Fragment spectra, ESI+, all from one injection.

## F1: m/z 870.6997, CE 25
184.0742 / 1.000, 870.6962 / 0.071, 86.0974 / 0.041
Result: Level 3: PC 42:2 | C50H96NO8P | [M+H]+. RT 13.7 min.
Assigned peaks: 870.6962 C50H97NO8P+ (precursor); 184.0742 C5H15NO4P+; 86.0974 C5H12N+

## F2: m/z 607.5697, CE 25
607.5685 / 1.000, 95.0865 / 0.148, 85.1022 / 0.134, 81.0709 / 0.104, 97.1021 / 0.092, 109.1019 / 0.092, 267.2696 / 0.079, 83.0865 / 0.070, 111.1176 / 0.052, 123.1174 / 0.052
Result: C39H75O4+; most likely C39H76O5 as [M+H-H2O]+. No structure assigned. RT 14.5 min.
Assigned peaks: 607.5685 C39H75O4+ (precursor); 267.2696 C18H35O+; 123.1174 C9H15+; 111.1176 C8H15+; 109.1019 C8H13+; 97.1021 C7H13+; 95.0865 C7H11+; 85.1022 C6H13+; 83.0865 C6H11+; 81.0709 C6H9+

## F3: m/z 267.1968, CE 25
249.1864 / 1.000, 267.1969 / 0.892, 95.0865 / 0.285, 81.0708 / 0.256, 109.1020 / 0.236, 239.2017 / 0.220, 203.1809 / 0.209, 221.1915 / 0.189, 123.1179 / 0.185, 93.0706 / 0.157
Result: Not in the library, but it fragments like 1-methyl-4-(6-methylhept-5-en-2-yl)-2,3-dioxabicyclo[2.2.2]oct-5-ene (CC(C)=CCCC(C)C12C=CC(C)(CC1)OO2) offset by +30.0106 = +CH2O. That gives C16H26O3 ([M+H]+). The scaffold is a hypothesis. RT 14.8 min.
Assigned peaks: 267.1969 C16H27O3+ (precursor); 249.1864 C16H25O2+ (H2O lost); 221.1915 C15H25O+ (CH2O2 lost); 203.1809 C15H23+ (CH2O2 + H2O lost); 123.1179 C9H15+; 109.1020 C8H13+; 95.0865 C7H11+; 93.0706 C7H9+; 81.0708 C6H9+

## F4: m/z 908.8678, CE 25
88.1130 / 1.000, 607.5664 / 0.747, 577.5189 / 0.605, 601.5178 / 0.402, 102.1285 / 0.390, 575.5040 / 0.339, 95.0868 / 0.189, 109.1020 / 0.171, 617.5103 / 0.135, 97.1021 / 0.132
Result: Composition C57H114NO6+; not identified further. RT 15.4 min.
Assigned peaks: 109.1020 C8H13+; 97.1021 C7H13+; 95.0868 C7H11+

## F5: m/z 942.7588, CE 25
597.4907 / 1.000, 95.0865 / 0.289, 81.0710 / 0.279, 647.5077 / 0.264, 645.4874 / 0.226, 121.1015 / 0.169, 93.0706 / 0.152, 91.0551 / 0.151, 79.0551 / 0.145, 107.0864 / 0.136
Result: C61H100NO6+; most likely C61H96O6 as [M+NH4]+. No structure assigned. RT 15.4 min.
Assigned peaks: 647.5077 C43H67O4+; 597.4907 C39H65O4+; 121.1015 C9H13+; 107.0864 C8H11+; 95.0865 C7H11+; 93.0706 C7H9+; 91.0551 C7H7+; 81.0710 C6H9+; 79.0551 C6H7+

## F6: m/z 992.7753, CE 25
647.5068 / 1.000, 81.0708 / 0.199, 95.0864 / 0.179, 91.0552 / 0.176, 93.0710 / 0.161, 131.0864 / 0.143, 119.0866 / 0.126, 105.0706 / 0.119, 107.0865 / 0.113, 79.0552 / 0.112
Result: [M+NH4]+ of TG 62:14, C65H98O6 (rule-based lipid annotation). Sum composition; the individual chains are not resolved. RT 15.5 min.
Assigned peaks: 647.5068 C43H67O4+; 131.0864 C10H11+; 119.0866 C9H11+; 107.0865 C8H11+; 105.0706 C8H9+; 95.0864 C7H11+; 93.0710 C7H9+; 91.0552 C7H7+; 81.0708 C6H9+; 79.0552 C6H7+

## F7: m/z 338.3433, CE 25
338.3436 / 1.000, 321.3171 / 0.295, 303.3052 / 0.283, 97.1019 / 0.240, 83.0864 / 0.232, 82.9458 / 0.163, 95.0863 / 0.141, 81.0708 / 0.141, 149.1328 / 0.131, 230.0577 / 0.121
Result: [M+H]+ of FA 22:1 amide, C22H43NO. RT 15.6 min.
Assigned peaks: 338.3436 C22H44NO+ (precursor); 321.3171 C22H41O+ (NH3 lost); 149.1328 C11H17+; 97.1019 C7H13+; 95.0863 C7H11+; 83.0864 C6H11+; 81.0708 C6H9+

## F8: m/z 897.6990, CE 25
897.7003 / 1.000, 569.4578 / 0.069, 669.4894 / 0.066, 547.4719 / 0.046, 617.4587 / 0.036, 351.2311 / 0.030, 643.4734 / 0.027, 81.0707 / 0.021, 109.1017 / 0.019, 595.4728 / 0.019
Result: C57H94NaO6+; most likely C57H94O6 as [M+Na]+. No structure assigned. RT 15.8 min.
Assigned peaks: 897.7003 C57H94NaO6+ (precursor); 669.4894 C43H66NaO4+; 643.4734 C41H64NaO4+; 617.4587 C39H62NaO4+; 595.4728 C37H64NaO4+; 569.4578 C35H62NaO4+; 351.2311 C22H32NaO2+; 109.1017 C8H13+; 81.0707 C6H9+

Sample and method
Organism or sample type: Mus musculus
Instrument: Thermo Q Exactive Plus Orbitrap
Study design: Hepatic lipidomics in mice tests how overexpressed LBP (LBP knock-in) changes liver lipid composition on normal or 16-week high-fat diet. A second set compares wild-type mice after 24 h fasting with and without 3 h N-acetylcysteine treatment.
Time: 16 weeks
Genotype: LBP overexpression knock-in (LBP KI/KI)
Treatment: normal diet
Material: liver
Method: positive mode, reversed phase C18
Project: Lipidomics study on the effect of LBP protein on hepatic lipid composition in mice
